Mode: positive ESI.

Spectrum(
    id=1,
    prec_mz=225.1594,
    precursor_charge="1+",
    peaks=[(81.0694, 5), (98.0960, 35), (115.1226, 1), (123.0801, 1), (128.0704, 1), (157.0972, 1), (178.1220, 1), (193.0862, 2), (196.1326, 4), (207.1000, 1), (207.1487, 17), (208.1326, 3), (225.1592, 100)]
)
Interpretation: Ion formula C12H21N2O2+; adduct and structure open. tR 0.9 min.
Peaks:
225.1592: precursor
208.1326: C12H18NO2+
207.1487: C12H19N2O+
196.1326: C11H18NO2+
98.0960: C6H12N+
81.0694: C6H9+

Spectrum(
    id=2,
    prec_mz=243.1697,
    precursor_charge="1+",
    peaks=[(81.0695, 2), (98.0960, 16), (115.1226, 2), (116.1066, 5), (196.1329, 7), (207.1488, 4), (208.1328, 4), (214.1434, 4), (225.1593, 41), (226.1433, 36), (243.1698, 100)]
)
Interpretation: Ion formula C12H23N2O3+; adduct and structure open. tR 1.1 min.
Peaks:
243.1698: precursor
226.1433: C12H20NO3+
225.1593: C12H21N2O2+
214.1434: C11H20NO3+
208.1328: C12H18NO2+
207.1488: C12H19N2O+
196.1329: C11H18NO2+
116.1066: C6H14NO+
115.1226: C6H15N2+
98.0960: C6H12N+
81.0695: C6H9+

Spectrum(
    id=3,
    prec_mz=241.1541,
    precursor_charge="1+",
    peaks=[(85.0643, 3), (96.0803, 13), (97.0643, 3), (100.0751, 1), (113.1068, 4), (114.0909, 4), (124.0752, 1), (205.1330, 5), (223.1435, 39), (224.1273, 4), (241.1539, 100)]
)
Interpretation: Ion formula C12H21N2O3+; adduct and structure open. tR 1.2 min.
Peaks:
241.1539: precursor
224.1273: C12H18NO3+
223.1435: C12H19N2O2+
205.1330: C12H17N2O+
114.0909: C6H12NO+
113.1068: C6H13N2+
97.0643: C6H9O+
96.0803: C6H10N+
85.0643: C5H9O+

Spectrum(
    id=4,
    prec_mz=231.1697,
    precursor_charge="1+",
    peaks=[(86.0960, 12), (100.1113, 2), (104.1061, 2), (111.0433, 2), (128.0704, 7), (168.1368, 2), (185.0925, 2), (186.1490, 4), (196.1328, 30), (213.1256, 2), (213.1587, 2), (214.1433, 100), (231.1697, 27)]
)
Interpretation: C11H23N2O3+; most likely C11H22N2O3 as [M+H]+. No structure assigned. tR 1.8 min.
Possible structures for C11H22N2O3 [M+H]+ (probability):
0.14 NC(=O)CCCCC(=O)NCCCCCO (in silico)
0.86 not listed
Peaks:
231.1697: precursor
214.1433: C11H20NO3+
196.1328: C11H18NO2+
128.0704: C6H10NO2+
86.0960: C5H12N+

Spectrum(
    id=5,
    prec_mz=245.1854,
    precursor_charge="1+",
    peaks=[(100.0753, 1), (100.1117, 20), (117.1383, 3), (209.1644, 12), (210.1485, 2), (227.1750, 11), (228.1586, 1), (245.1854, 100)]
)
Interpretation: C12H25N2O3+; most likely C12H24N2O3 as [M+H]+. No structure assigned. tR 1.8 min.
Possible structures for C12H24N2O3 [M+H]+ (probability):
0.22 6-(6-aminohexylamino)-6-oxohexanoic acid, NCCCCCCNC(=O)CCCCC(=O)O (in silico)
0.78 not listed
Peaks:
245.1854: precursor
227.1750: C12H23N2O2+
210.1485: C12H20NO2+
209.1644: C12H21N2O+
117.1383: C6H17N2+
100.1117: C6H14N+
100.0753: C5H10NO+

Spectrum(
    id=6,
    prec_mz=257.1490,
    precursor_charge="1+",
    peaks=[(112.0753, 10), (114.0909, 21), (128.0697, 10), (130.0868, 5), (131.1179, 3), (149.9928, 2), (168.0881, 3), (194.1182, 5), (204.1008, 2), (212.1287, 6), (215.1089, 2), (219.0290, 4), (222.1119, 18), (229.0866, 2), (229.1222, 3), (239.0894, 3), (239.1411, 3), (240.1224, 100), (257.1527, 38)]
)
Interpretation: Ion formula C12H21N2O4+; adduct and structure open. tR 2.0 min.
Peaks:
240.1224: C12H18NO4+
222.1119: C12H16NO3+
128.0697: C6H10NO2+
114.0909: C6H12NO+
112.0753: C6H10NO+

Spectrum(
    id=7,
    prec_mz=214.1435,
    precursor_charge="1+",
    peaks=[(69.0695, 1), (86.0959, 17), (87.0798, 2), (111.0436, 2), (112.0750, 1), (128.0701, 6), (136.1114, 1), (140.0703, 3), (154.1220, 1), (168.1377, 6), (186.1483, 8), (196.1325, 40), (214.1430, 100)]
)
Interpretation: Ion formula C11H20NO3+; adduct and structure open. tR 2.0 min.
Peaks:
214.1430: precursor
196.1325: C11H18NO2+
186.1483: C10H20NO2+
168.1377: C10H18NO+
140.0703: C7H10NO2+
128.0701: C6H10NO2+
111.0436: C6H7O2+
87.0798: C5H11O+
86.0959: C5H12N+

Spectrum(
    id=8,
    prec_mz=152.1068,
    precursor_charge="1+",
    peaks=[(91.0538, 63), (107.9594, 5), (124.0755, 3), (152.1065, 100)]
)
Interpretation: Ion formula C9H14NO+; adduct and structure open. tR 2.1 min.
Peaks:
152.1065: precursor
124.0755: C7H10NO+
91.0538: C7H7+

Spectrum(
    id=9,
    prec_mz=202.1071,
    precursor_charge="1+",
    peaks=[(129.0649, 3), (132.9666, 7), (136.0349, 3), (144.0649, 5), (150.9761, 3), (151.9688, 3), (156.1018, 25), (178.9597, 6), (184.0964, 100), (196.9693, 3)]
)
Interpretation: Ion formula C9H16NO4+; adduct and structure open. tR 2.1 min.
Peaks:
184.0964: C9H14NO3+
156.1018: C8H14NO2+
144.0649: C6H10NO3+

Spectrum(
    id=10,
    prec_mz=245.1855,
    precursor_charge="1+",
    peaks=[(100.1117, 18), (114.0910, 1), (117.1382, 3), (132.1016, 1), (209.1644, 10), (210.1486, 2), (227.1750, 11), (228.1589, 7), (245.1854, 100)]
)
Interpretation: C12H25N2O3+; most likely C12H24N2O3 as [M+H]+. No structure assigned. tR 2.3 min.
Possible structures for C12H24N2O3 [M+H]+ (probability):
0.09 6-(6-aminohexylamino)-6-oxohexanoic acid, NCCCCCCNC(=O)CCCCC(=O)O (in silico)
0.04 N-(6-aminohexanoyl)-6-aminohexanoic acid, NCCCCCC(=O)NCCCCCC(=O)O
0.87 not listed
Peaks:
245.1854: precursor
228.1589: C12H22NO3+
227.1750: C12H23N2O2+
210.1486: C12H20NO2+
209.1644: C12H21N2O+
132.1016: C6H14NO2+
117.1382: C6H17N2+
114.0910: C6H12NO+
100.1117: C6H14N+

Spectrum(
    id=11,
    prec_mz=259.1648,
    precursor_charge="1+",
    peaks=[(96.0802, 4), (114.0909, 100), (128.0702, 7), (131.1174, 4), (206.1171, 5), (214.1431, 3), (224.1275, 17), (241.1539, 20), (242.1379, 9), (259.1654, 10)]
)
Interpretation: C12H23N2O4+; most likely C12H22N2O4 as [M+H]+. No structure assigned. Class: Fatty Acyls. tR 2.4 min.
Possible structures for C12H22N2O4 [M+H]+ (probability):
0.15 NC(=O)CCCCCNC(=O)CCCCC(=O)O (in silico)
0.85 not listed
Peaks:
259.1654: precursor
242.1379: C12H20NO4+
241.1539: C12H21N2O3+
224.1275: C12H18NO3+
206.1171: C12H16NO2+
131.1174: C6H15N2O+
128.0702: C6H10NO2+
114.0909: C6H12NO+

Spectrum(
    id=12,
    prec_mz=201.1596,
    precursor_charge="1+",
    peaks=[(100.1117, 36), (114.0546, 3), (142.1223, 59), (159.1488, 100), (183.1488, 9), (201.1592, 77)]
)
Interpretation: Neutral formula C10H20N2O2 ([M+H]+); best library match N,n'-diacetyl-1,6-diaminohexane, SMILES CC(=O)NCCCCCCNC(C)=O. tR 2.7 min.
Peaks:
201.1592: precursor
183.1488: C10H19N2O+
159.1488: C8H19N2O+
142.1223: C8H16NO+
100.1117: C6H14N+

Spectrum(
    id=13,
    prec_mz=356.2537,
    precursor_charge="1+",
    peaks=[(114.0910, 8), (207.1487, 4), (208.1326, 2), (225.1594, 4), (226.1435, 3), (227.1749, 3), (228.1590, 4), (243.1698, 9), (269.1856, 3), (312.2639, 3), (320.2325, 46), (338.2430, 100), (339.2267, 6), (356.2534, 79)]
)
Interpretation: C18H34N3O4+; most likely C18H33N3O4 as [M+H]+. No structure assigned. tR 2.8 min.
Peaks:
356.2534: precursor
339.2267: C18H31N2O4+
338.2430: C18H32N3O3+
320.2325: C18H30N3O2+
243.1698: C12H23N2O3+
225.1594: C12H21N2O2+
207.1487: C12H19N2O+
114.0910: C6H12NO+

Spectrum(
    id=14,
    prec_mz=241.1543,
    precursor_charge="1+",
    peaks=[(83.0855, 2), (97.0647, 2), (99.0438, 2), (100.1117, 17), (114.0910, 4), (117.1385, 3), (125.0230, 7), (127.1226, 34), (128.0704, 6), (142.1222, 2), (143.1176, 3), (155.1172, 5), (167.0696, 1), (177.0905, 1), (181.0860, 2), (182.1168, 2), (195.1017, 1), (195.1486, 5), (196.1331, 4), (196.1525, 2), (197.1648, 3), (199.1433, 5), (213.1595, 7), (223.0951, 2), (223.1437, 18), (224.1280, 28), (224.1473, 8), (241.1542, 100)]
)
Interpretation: C12H21N2O3+; most likely C12H20N2O3 as [M+H]+. No structure assigned. tR 2.8 min.
Peaks:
241.1542: precursor
224.1280: C12H18NO3+
223.1437: C12H19N2O2+
213.1595: C11H21N2O2+
199.1433: C10H19N2O2+
197.1648: C11H21N2O+
196.1331: C11H18NO2+
195.1486: C11H19N2O+
182.1168: C10H16NO2+
181.0860: C10H13O3+
177.0905: C11H13O2+
155.1172: C8H15N2O+
143.1176: C7H15N2O+
142.1222: C8H16NO+
128.0704: C6H10NO2+
127.1226: C7H15N2+
125.0230: C6H5O3+
117.1385: C6H17N2+
114.0910: C6H12NO+
100.1117: C6H14N+
99.0438: C5H7O2+
97.0647: C6H9O+
83.0855: C6H11+

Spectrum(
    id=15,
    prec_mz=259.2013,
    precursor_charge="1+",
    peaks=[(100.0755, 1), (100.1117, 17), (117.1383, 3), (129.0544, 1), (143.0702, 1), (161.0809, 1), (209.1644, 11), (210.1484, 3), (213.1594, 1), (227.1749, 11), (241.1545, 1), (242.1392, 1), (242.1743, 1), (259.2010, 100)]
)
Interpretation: C13H27N2O3+; most likely C13H26N2O3 as [M+H]+. No structure assigned. tR 2.9 min.
Possible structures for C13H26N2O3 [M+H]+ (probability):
0.47 7-(6-aminohexylamino)-7-oxoheptanoic acid, NCCCCCCNC(=O)CCCCCC(=O)O
0.10 methyl 6-(6-aminohexylamino)-6-oxohexanoate, COC(=O)CCCCC(=O)NCCCCCCN
0.43 not listed
Peaks:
259.2010: precursor
242.1743: C13H24NO3+
227.1749: C12H23N2O2+
213.1594: C11H21N2O2+
210.1484: C12H20NO2+
209.1644: C12H21N2O+
129.0544: C6H9O3+
117.1383: C6H17N2+
100.1117: C6H14N+

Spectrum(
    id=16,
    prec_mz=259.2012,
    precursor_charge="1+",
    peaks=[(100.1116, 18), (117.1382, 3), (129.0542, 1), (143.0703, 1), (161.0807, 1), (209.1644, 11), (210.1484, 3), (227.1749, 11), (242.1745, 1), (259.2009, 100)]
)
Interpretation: C13H27N2O3+; most likely C13H26N2O3 as [M+H]+. No structure assigned. tR 3.3 min.
Possible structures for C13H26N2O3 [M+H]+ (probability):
0.47 7-(6-aminohexylamino)-7-oxoheptanoic acid, NCCCCCCNC(=O)CCCCCC(=O)O
0.10 methyl 6-(6-aminohexylamino)-6-oxohexanoate, COC(=O)CCCCC(=O)NCCCCCCN
0.43 not listed
Peaks:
259.2009: precursor
242.1745: C13H24NO3+
227.1749: C12H23N2O2+
210.1484: C12H20NO2+
209.1644: C12H21N2O+
129.0542: C6H9O3+
117.1382: C6H17N2+
100.1116: C6H14N+

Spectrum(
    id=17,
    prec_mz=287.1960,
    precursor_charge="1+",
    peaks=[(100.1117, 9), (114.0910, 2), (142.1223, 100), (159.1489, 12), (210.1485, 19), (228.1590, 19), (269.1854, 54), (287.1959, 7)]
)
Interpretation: C14H27N2O4+; most likely C14H26N2O4 as [M+H]+. No structure assigned. tR 3.3 min.
Possible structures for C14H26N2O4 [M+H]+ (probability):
0.17 CC(=O)NCCCCCCNC(=O)CCCCC(=O)O (in silico)
0.83 not listed
Peaks:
287.1959: precursor
269.1854: C14H25N2O3+
228.1590: C12H22NO3+
210.1485: C12H20NO2+
159.1489: C8H19N2O+
142.1223: C8H16NO+
100.1117: C6H14N+

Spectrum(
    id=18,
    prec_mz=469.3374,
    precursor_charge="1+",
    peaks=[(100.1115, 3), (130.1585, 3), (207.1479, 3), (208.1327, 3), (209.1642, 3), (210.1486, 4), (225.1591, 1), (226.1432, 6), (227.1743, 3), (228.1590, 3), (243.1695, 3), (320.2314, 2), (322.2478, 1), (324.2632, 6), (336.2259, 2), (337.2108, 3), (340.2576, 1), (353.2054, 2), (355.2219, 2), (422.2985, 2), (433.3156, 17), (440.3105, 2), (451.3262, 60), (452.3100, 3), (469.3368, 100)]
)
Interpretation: C24H45N4O5+; most likely C24H44N4O5 as [M+H]+. No structure assigned. tR 3.3 min.
Peaks:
469.3368: precursor
452.3100: C24H42N3O5+
451.3262: C24H43N4O4+
433.3156: C24H41N4O3+
355.2219: C18H31N2O5+
337.2108: C18H29N2O4+
324.2632: C18H34N3O2+
243.1695: C12H23N2O3+
228.1590: C12H22NO3+
227.1743: C12H23N2O2+
226.1432: C12H20NO3+
210.1486: C12H20NO2+
209.1642: C12H21N2O+
208.1327: C12H18NO2+
207.1479: C12H19N2O+
130.1585: C8H20N+
100.1115: C6H14N+

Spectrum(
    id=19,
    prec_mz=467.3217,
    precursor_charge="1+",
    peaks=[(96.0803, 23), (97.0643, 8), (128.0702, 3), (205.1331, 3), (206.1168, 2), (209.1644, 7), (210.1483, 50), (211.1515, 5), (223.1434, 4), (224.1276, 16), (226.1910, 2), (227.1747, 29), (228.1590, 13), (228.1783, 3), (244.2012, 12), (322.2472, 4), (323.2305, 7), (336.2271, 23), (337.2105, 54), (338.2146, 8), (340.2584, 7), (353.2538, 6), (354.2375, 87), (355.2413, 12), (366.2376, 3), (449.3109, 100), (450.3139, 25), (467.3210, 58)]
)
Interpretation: C24H43N4O5+; most likely C24H42N4O5 as [M+H]+. No structure assigned. Class: Lactams. tR 3.6 min.
Peaks:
467.3210: precursor
449.3109: C24H41N4O4+
354.2375: C18H32N3O4+
353.2538: C18H33N4O3+
340.2584: C18H34N3O3+
337.2105: C18H29N2O4+
336.2271: C18H30N3O3+
323.2305: C18H31N2O3+
322.2472: C18H32N3O2+
244.2012: C12H26N3O2+
228.1590: C12H22NO3+
227.1747: C12H23N2O2+
224.1276: C12H18NO3+
210.1483: C12H20NO2+
209.1644: C12H21N2O+
97.0643: C6H9O+
96.0803: C6H10N+

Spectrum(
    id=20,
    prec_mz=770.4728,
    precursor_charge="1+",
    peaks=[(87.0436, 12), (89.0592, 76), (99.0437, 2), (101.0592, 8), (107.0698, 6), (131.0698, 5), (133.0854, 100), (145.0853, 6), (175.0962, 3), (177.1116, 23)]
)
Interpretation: C33H72NO18+; most likely C33H68O18 as [M+NH4]+. No structure assigned. tR 4.3 min.
Possible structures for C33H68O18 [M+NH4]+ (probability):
0.13 OCCOCCOCCOCCOCCOCC(COCCOCCOCCOCCOCCO)OCCOCCOCCOCCOCCO
0.87 not listed
Peaks:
177.1116: C8H17O4+
145.0853: C7H13O3+
133.0854: C6H13O3+
131.0698: C6H11O3+
107.0698: C4H11O3+
101.0592: C5H9O2+
89.0592: C4H9O2+
87.0436: C4H7O2+

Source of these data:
Source given for the study: environmental samples
Instrument: LTQ Orbitrap Elite
Study design: Coastal water and aerosol were sampled near a polluted river mouth and a reference pier to test whether coastal water pollution transfers to the air in sea spray aerosol. Non-targeted LC-MS/MS profiled dissolved organic matter in water and aerosol extracts from several sites.
Run details: site: Imperial Beach; setting: coastal air; material: aerosol; method: LC-MS/MS positive mode, LTQ Orbitrap Elite; latitude and longitude as deposited: 32.58 N, 117.13 W
Project: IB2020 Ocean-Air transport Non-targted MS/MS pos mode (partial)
